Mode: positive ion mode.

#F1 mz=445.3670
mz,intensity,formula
149.096,100,C10H13O+
189.127,45,C13H17O+
175.112,21,C12H15O+
109.101,21,C8H13+
81.070,19,C6H9+
409.308,18,
95.086,18,C7H11+
147.117,18,C11H15+
427.321,11,
107.086,10,C8H11+
119.085,9,C9H11+
93.070,8,C7H9+
123.117,8,C9H15+
69.070,8,C5H9+
203.143,7,C14H19O+
121.101,7,C9H13+
105.070,7,C8H9+
135.116,5,C10H15+
Result: The ion is C29H49O3+. Elutes at 5.6 min.
Chance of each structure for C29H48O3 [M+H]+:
Cc1cc(C)c2c(c1C)OC(C)(CCCC(C)CCCC(C)CCCC(C)C(=O)O)CC2 (in silico) (0.12)
not listed (0.88)

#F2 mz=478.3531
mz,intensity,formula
425.304,100,C28H41O3+ loss of 2 H2O + NH3
407.294,95,C28H39O2+ loss of H9NO3
389.283,29,C28H37O+ loss of H11NO4
287.200,28,C19H27O2+
251.180,24,C19H23+
95.086,24,C7H11+
269.190,19,
109.101,18,C8H13+
285.185,17,
361.288,16,C27H37+
426.309,15,
253.193,12,
149.096,10,C10H13O+
303.195,9,C19H27O3+
409.190,9,
121.101,9,C9H13+
279.211,8,
69.070,8,C5H9+
Result: Likely formula C28H44O5 ([M+NH4]+, ion C28H48NO5+). Elutes at 5.6 min.

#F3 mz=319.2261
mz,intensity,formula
273.220,100,C19H29O+ loss of CH2O2
81.070,52,C6H9+
149.133,40,C11H17+
255.210,36,C19H27+ loss of CH2O2 + H2O
139.112,36,C9H15O+
121.101,33,C9H13+
193.122,30,C12H17O2+
123.117,29,C9H15+
147.117,26,C11H15+
215.179,26,C16H23+
133.101,24,C10H13+
107.086,23,C8H11+
301.215,23,C20H29O2+ loss of H2O
93.070,22,C7H9+
109.101,21,C8H13+
95.086,20,C7H11+
125.096,12,C8H13O+
273.188,11,
Result: The ion is C20H31O3+. Elutes at 5.5 min.

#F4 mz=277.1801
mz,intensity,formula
165.055,100,C9H9O3+
147.044,83,C9H7O2+
57.070,56,C4H9+
221.118,52,C13H17O3+ loss of C4H8
203.107,27,C13H15O2+ loss of C4H10O
93.070,10,C7H9+
135.117,10,C10H15+
81.070,8,C6H9+
149.133,7,C11H17+
225.132,7,
95.085,7,C7H11+
233.129,7,
121.101,6,C9H13+
69.070,6,C5H9+
263.037,6,
213.923,6,
259.168,5,C17H23O2+ loss of H2O
113.965,5,
Result: The ion is C17H25O3+. Elutes at 5.9 min.

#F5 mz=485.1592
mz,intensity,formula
195.029,100,C9H7O5+
297.075,93,C17H13O5+
391.118,83,C23H19O6+ loss of C6H6O
379.118,57,C22H19O6+
285.076,51,C16H13O5+
107.049,44,C7H7O+
271.060,37,C15H11O5+
165.018,24,C8H5O4+
183.029,22,C8H7O5+
177.018,20,C9H5O4+
273.075,17,C15H13O5+
121.065,17,C8H9O+
289.070,13,C15H13O6+
253.050,12,C15H9O4+
392.121,11,
380.121,7,
95.049,4,C6H7O+
467.313,4,
Result: Likely formula C29H24O7 ([M+H]+, ion C29H25O7+). Elutes at 5.8 min.

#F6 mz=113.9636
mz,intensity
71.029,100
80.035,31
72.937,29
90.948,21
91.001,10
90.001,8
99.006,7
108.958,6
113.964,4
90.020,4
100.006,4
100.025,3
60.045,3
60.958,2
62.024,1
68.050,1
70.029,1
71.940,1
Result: Not annotated. Elutes at 6.0 min.

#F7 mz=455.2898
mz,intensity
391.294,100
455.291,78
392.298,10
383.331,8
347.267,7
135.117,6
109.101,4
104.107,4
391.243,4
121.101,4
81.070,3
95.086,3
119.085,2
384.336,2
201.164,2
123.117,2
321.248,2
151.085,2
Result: Not annotated. Elutes at 5.8 min.

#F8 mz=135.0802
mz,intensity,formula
135.080,100,C9H11O+ precursor
107.085,19,C8H11+ loss of CO
79.054,12,C6H7+ loss of C3H4O
91.054,9,C7H7+ loss of C2H4O
105.070,6,C8H9+ loss of CH2O
109.065,4,C7H9O+ loss of C2H2
71.029,2,
100.006,2,
91.001,2,
108.089,1,
109.076,1,
107.049,1,C7H7O+ loss of C2H4
115.054,1,
119.061,1,
Result: The ion is C9H11O+. Elutes at 5.5 min.

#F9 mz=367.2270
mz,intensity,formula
173.096,100,C12H13O+
367.225,39,C24H31O3+ precursor
225.128,22,C16H17O+
199.112,22,C14H15O+
171.081,16,C12H11O+
211.112,13,C15H15O+
331.206,11,C24H27O+ loss of 2 H2O
95.086,7,C7H11+
163.112,7,C11H15O+
121.101,6,C9H13+
253.159,6,C18H21O+
237.128,6,C17H17O+
109.101,6,C8H13+
349.218,6,C24H29O2+ loss of H2O
187.111,5,C13H15O+
147.117,5,C11H15+
93.070,4,C7H9+
213.127,4,C15H17O+
Result: The ion is C24H31O3+. Elutes at 5.9 min.

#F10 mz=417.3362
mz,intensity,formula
273.221,100,C19H29O+
353.321,45,C26H41+ loss of CH2O2 + H2O
97.101,44,C7H13+
417.337,36,C27H45O3+ precursor
161.133,30,C12H17+
255.211,30,C19H27+
371.330,24,C26H43O+ loss of CH2O2
109.101,22,C8H13+
95.085,21,C7H11+
135.117,19,C10H15+
121.101,17,C9H13+
147.116,17,C11H15+
123.117,15,C9H15+
257.226,15,C19H29+
85.029,15,C4H5O2+
137.133,14,C10H17+
107.086,12,C8H11+
399.326,11,C27H43O2+ loss of H2O
Result: The ion is C27H45O3+. Elutes at 5.8 min.

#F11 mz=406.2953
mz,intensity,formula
371.258,100,C24H35O3+ loss of H2O + NH3
325.252,78,C23H33O+ loss of CH7NO3
147.117,33,C11H15+
353.248,25,C24H33O2+ loss of 2 H2O + NH3
389.269,19,C24H37O4+ loss of NH3
372.262,13,
145.101,12,C11H13+
335.236,11,C24H31O+ loss of H9NO3
307.241,10,C23H31+ loss of CH9NO4
326.256,9,
199.148,5,C15H19+
165.128,5,C11H17O+
213.164,5,C16H21+
161.133,5,C12H17+
211.148,4,C16H19+
229.159,3,
133.101,3,
109.101,3,
Result: The ion is C24H40NO4+. Elutes at 5.4 min.

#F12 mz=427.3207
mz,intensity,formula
149.096,100,C10H13O+
189.128,37,C13H17O+
109.101,29,C8H13+
81.070,19,C6H9+
95.085,19,C7H11+
409.309,18,C28H41O2+ loss of H2O
427.322,17,C28H43O3+ precursor
161.133,17,C12H17+
159.117,16,C12H15+
145.101,14,C11H13+
69.070,14,C5H9+
203.144,14,C14H19O+
135.117,14,C10H15+
121.102,13,C9H13+
107.085,13,C8H11+
271.204,11,C19H27O+
175.111,8,C12H15O+
147.117,8,C11H15+
Result: The ion is C28H43O3+. Elutes at 5.5 min.

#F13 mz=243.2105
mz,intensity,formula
243.211,100,C18H27+ precursor
81.070,17,C6H9+
95.086,15,C7H11+
147.117,15,C11H15+ loss of C7H12
135.117,13,C10H15+
149.133,12,C11H17+ loss of C7H10
187.148,10,C14H19+ loss of C4H8
161.132,10,C12H17+ loss of C6H10
133.101,9,C10H13+
173.133,8,C13H17+ loss of C5H10
121.101,8,C9H13+
107.086,7,C8H11+
105.070,7,C8H9+
109.101,7,C8H13+
93.070,6,C7H9+
159.117,6,C12H15+ loss of C6H12
201.164,5,C15H21+ loss of C3H6
119.086,5,C9H11+
Result: The ion is C18H27+. Elutes at 5.7 min.

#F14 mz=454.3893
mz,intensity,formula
383.332,100,C27H43O+ loss of H9NO3
401.342,58,C27H45O2+ loss of 2 H2O + NH3
384.334,15,
159.117,9,C12H15+
81.070,8,C6H9+
255.210,8,
145.101,7,C11H13+
213.164,7,C16H21+
402.346,7,
227.180,6,C17H23+
95.086,6,C7H11+
133.101,6,C10H13+
147.117,6,C11H15+
253.195,5,
109.101,5,C8H13+
107.086,5,C8H11+
135.117,4,C10H15+
121.101,4,C9H13+
Result: 5beta-cholestane-3alpha,7alpha,12alpha,26-tetrol, CC(CO)CCCC(C)C1CCC2C3C(O)CC4CC(O)CCC4(C)C3CC(O)C12C or a close isomer (C27H48O4, [M+NH4]+). Elutes at 5.9 min.
Chance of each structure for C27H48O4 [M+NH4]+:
5beta-cholestane-3alpha,7alpha,12alpha,26-tetrol, CC(CO)CCCC(C)C1CCC2C3C(O)CC4CC(O)CCC4(C)C3CC(O)C12C (0.42)
5beta-Cholestane-3alpha,7alpha,12alpha,23-tetrol, CC(C)CC(O)CC(C)C1CCC2C3C(O)CC4CC(O)CCC4(C)C3CC(O)C12C (0.05)
Cholestane-3,7,12,25-tetrol, CC(CCCC(C)(C)O)C1CCC2C3C(O)CC4CC(O)CCC4(C)C3CC(O)C12C (0.04)
5alpha-Cholestane-3alpha,7alpha,16alpha,26-tetrol, CC(CO)CCCC(C)C1C(O)CC2C3C(O)CC4CC(O)CCC4(C)C3CCC21C (0.04)
5beta-cholestane-3alpha,7alpha,12alpha,24-tetrol, CC(C)C(O)CCC(C)C1CCC2C3C(O)CC4CC(O)CCC4(C)C3CC(O)C12C (0.03)
not listed (0.42)

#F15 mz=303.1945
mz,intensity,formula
303.195,100,C19H27O3+ precursor
257.190,37,C18H25O+ loss of CH2O2
137.096,23,C9H13O+
121.101,21,C9H13+
139.112,10,C9H15O+
149.096,10,C10H13O+
95.085,7,C7H11+
123.117,7,C9H15+
133.101,7,C10H13+
109.101,6,C8H13+
147.117,5,C11H15+
163.112,5,C11H15O+
81.070,5,C6H9+
239.180,5,C18H23+ loss of CH2O2 + H2O
285.185,4,C19H25O2+ loss of H2O
84.960,2,
93.070,2,C7H9+
167.106,2,C10H15O2+
Result: The ion is C19H27O3+. Class: Prenol lipids. Elutes at 5.5 min.

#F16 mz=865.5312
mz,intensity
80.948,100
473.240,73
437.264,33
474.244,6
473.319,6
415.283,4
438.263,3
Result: Unassigned. Elutes at 5.7 min.

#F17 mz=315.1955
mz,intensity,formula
315.196,100,C20H27O3+ precursor
269.190,19,C19H25O+ loss of CH2O2
149.060,14,C9H9O2+
95.086,8,C7H11+
187.112,7,C13H15O+
251.179,7,C19H23+ loss of CH2O2 + H2O
227.144,4,C16H19O+ loss of C4H8O2
81.070,3,C6H9+
297.184,3,C20H25O2+ loss of H2O
189.128,3,C13H17O+
161.096,3,C11H13O+
147.081,3,C10H11O+
159.117,2,C12H15+
107.085,2,C8H11+
213.129,2,C15H17O+
69.070,2,C5H9+
147.118,2,C11H15+
175.111,2,C12H15O+
Result: The ion is C20H27O3+. Elutes at 5.6 min.

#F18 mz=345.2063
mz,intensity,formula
203.106,100,C13H15O2+
345.207,76,C21H29O4+ precursor
60.045,20,
243.137,16,C16H19O2+
285.184,15,C19H25O2+ loss of C2H4O2
243.175,7,C17H23O+
81.070,6,C6H9+
229.122,5,C15H17O2+
184.998,4,
112.926,4,
51.954,3,
59.084,3,
Result: Likely formula C21H28O4 ([M+H]+, ion C21H29O4+). Elutes at 5.7 min.
Chance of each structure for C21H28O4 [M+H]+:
COC(=O)C1(C)CCCC2(C)c3cc(O)c(C(C)C)cc3C(=O)CC12 (0.13)
COC(=O)C1(C)CCCC2(C)c3cc(OC)c(C(C)=O)cc3CCC12 (0.10)
COC(=O)C1(C)CCCC2(C)c3ccc(C(C)C)cc3OC(=O)CC12 (0.05)
not listed (0.72)

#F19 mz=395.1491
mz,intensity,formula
107.049,100,C7H7O+
195.065,84,C10H11O4+
301.107,58,C17H17O5+ loss of C6H6O
153.055,39,C8H9O3+
289.107,28,C16H17O5+
183.065,25,C9H11O4+
177.055,10,C10H9O3+
207.065,5,C11H11O4+
283.097,3,
373.148,3,
302.109,3,
196.069,3,
95.085,3,
240.766,3,
210.809,3,
332.124,3,
247.097,3,
97.066,2,
Result: The ion is C23H23O6+. Elutes at 5.6 min.

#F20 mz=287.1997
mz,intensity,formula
241.195,100,C18H25+ loss of CH2O2
287.200,48,C19H27O2+ precursor
109.102,27,C8H13+
95.085,20,C7H11+
185.133,20,C14H17+
159.117,18,C12H15+
147.117,11,C11H15+
145.101,8,C11H13+
121.101,8,C9H13+
254.156,7,
119.086,7,C9H11+
81.070,7,C6H9+
242.198,6,
171.117,6,C13H15+
181.953,5,
88.101,5,
269.189,5,
80.024,5,
Result: The ion is C19H27O2+. Elutes at 5.8 min.

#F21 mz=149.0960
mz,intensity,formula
149.096,100,C10H13O+ precursor
121.101,15,C9H13+ loss of CO
93.070,11,C7H9+ loss of C3H4O
105.070,6,C8H9+ loss of C2H4O
79.054,3,C6H7+ loss of C4H6O
91.054,2,C7H7+ loss of C3H6O
105.034,2,C7H5O+ loss of C3H8
123.080,2,C8H11O+ loss of C2H2
119.085,1,C9H11+ loss of CH2O
122.105,1,
95.049,1,C6H7O+ loss of C4H6
133.076,1,
122.019,1,
Result: The ion is C10H13O+. Elutes at 5.7 min.

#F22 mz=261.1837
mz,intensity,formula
261.185,100,C17H25O2+ precursor
119.086,34,C9H11+
133.101,32,C10H13+
147.117,30,C11H15+
201.164,30,C15H21+ loss of C2H4O2
107.086,23,C8H11+
243.175,23,C17H23O+ loss of H2O
225.164,21,C17H21+ loss of 2 H2O
105.070,20,C8H9+
95.085,19,C7H11+
81.070,19,C6H9+
109.101,18,C8H13+
161.132,16,C12H17+
121.101,13,C9H13+
93.070,12,C7H9+
159.117,12,C12H15+
183.117,11,C14H15+ loss of C3H10O2
145.101,11,C11H13+
Result: The ion is C17H25O2+. Elutes at 5.7 min.

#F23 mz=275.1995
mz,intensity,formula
275.200,100,C18H27O2+ precursor
161.132,27,C12H17+
133.101,25,C10H13+
147.117,25,C11H15+
95.086,25,C7H11+
107.086,24,C8H11+
135.117,22,C10H15+
121.101,22,C9H13+
81.070,21,C6H9+
109.101,18,C8H13+
257.189,16,C18H25O+ loss of H2O
215.180,15,C16H23+ loss of C2H4O2
93.070,15,C7H9+
119.086,15,C9H11+
105.070,14,C8H9+
145.101,12,C11H13+
149.096,11,C10H13O+
239.180,11,C18H23+ loss of 2 H2O
Result: The ion is C18H27O2+. Elutes at 5.7 min.

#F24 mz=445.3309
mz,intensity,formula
445.333,100,C28H45O4+ precursor
149.096,32,C10H13O+
277.179,23,C17H25O3+
427.320,22,C28H43O3+ loss of H2O
95.085,21,C7H11+
81.070,16,C6H9+
69.070,14,C5H9+
409.313,12,
121.101,8,C9H13+
109.101,8,C8H13+
107.086,6,C8H11+
177.164,6,C13H21+
84.960,6,
83.086,5,C6H11+
119.086,5,C9H11+
135.117,5,C10H15+
223.132,4,C13H19O3+
161.960,4,
Result: The ion is C28H45O4+. Elutes at 5.6 min.

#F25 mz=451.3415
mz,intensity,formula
415.321,100,C27H43O3+ loss of 2 H2O
175.148,91,C13H19+
397.312,59,C27H41O2+ loss of 3 H2O
187.148,47,C14H19+
147.117,34,C11H15+
95.086,33,C7H11+
221.153,33,C14H21O2+
107.086,32,C8H11+
213.164,28,C16H21+
81.070,24,C6H9+
185.132,23,C14H17+
93.070,23,C7H9+
149.133,22,C11H17+
371.332,22,C26H43O+ loss of CH4O4
416.325,22,
121.101,21,C9H13+
109.101,21,C8H13+
297.241,20,C18H33O3+
Result: The ion is C27H47O5+. Elutes at 5.8 min.

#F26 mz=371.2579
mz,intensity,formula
325.252,100,C23H33O+ loss of CH2O2
147.117,94,C11H15+
145.101,36,C11H13+
371.258,32,C24H35O3+ precursor
353.248,23,C24H33O2+ loss of H2O
307.241,20,C23H31+ loss of CH2O2 + H2O
199.148,16,C15H19+
335.237,14,C24H31O+ loss of 2 H2O
326.256,14,
161.133,12,C12H17+
211.148,12,C16H19+
213.164,11,C16H21+
165.127,11,C11H17O+
159.117,11,C12H15+
197.132,10,C15H17+
105.070,9,C8H9+
119.085,9,C9H11+
107.085,8,C8H11+
Result: The ion is C24H35O3+. Class: Steroids and steroid derivatives. Elutes at 5.5 min.

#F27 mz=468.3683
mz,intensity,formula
397.311,100,C27H41O2+ loss of H9NO3
415.322,35,C27H43O3+ loss of 2 H2O + NH3
398.313,15,
145.101,10,C11H13+
159.117,8,C12H15+
227.180,8,C17H23+
95.086,4,C7H11+
107.086,4,C8H11+
213.163,4,C16H21+
173.132,4,C13H17+
287.201,3,
133.101,3,C10H13+
121.101,3,C9H13+
241.196,3,C18H25+
97.101,3,C7H13+
119.086,3,C9H11+
81.070,3,C6H9+
109.101,3,C8H13+
Result: Putatively trihydroxycholestanoic acid (C27H46O5, [M+NH4]+): CC(CCCC(C)C1CCC2C3C(O)CC4CC(O)CCC4(C)C3CC(O)C12C)C(=O)O. Elutes at 5.8 min.

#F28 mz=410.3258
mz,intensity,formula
357.279,100,C24H37O2+ loss of 2 H2O + NH3
356.267,18,
339.268,13,C24H35O+ loss of H9NO3
358.282,11,
215.180,9,C16H23+
135.117,8,C10H15+
338.256,8,
221.154,6,C14H21O2+
161.133,6,C12H17+
175.148,6,C13H19+
374.278,6,
195.138,6,C12H19O2+
247.169,6,
95.086,6,C7H11+
149.133,6,C11H17+
81.070,6,C6H9+
321.257,6,C24H33+ loss of H11NO4
147.117,5,C11H15+
Result: [M+NH4]+ of Deoxycholic acid (C24H40O4); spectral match. CC(CCC(=O)O)C1CCC2C3CCC4CC(O)CCC4(C)C3CC(O)C12C The spectrum does not separate it from ChenoDeoxyCholic acid (CC(CCC(=O)O)C1CCC2C3C(O)CC4CC(O)CCC4(C)C3CCC12C). Elutes at 5.7 min.

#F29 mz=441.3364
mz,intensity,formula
149.096,100,C10H13O+
95.085,25,C7H11+
81.070,23,C6H9+
189.126,20,
107.085,15,C8H11+
109.101,14,C8H13+
145.101,13,C11H13+
423.331,12,
135.116,10,C10H15+
123.117,10,C9H15+
131.086,9,C10H11+
185.132,9,C14H17+
121.101,8,C9H13+
165.091,8,C10H13O2+
147.117,8,C11H15+
119.085,8,C9H11+
157.102,7,C12H13+
161.133,7,C12H17+
Result: The ion is C29H45O3+. Elutes at 5.5 min.
Chance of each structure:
13'-hydroxy-alpha-tocotrienol, CC(=CCCC(C)=CCCC(C)=CCCC1(C)CCc2c(C)c(O)c(C)c(C)c2O1)CO as [M+H]+ (0.10)
CC(C)C1=C2C3CCC4C(C)(CCC5C(C)(C)C(O)CCC54C)C3CCC2(C=O)CC1=O as [M+H]+ (0.06)
CC(=CCCC(C)=CCCC(C)=CCCC(C)(O)CCc1c(C)c(O)c(C)c(C)c1O)CO as [M+H-H2O]+ (0.04)
CC1C(=O)CCC2C3(C)CCC4CC5CC(C)(C)CCC5(C)CC4(C)C3C(=O)CC12C=O as [M+H]+ (0.03)
not listed (0.77)

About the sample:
Source: Rattus norvegicus
MS platform: maXis
Preparation in this study: Fecal pellets (50 mg) extracted in 50% MeOH with bead homogenization, lyophilized and resuspended. Kinetex C18 UHPLC with a water/acetonitrile formic acid gradient, positive ESI, data-dependent MS/MS.
Sample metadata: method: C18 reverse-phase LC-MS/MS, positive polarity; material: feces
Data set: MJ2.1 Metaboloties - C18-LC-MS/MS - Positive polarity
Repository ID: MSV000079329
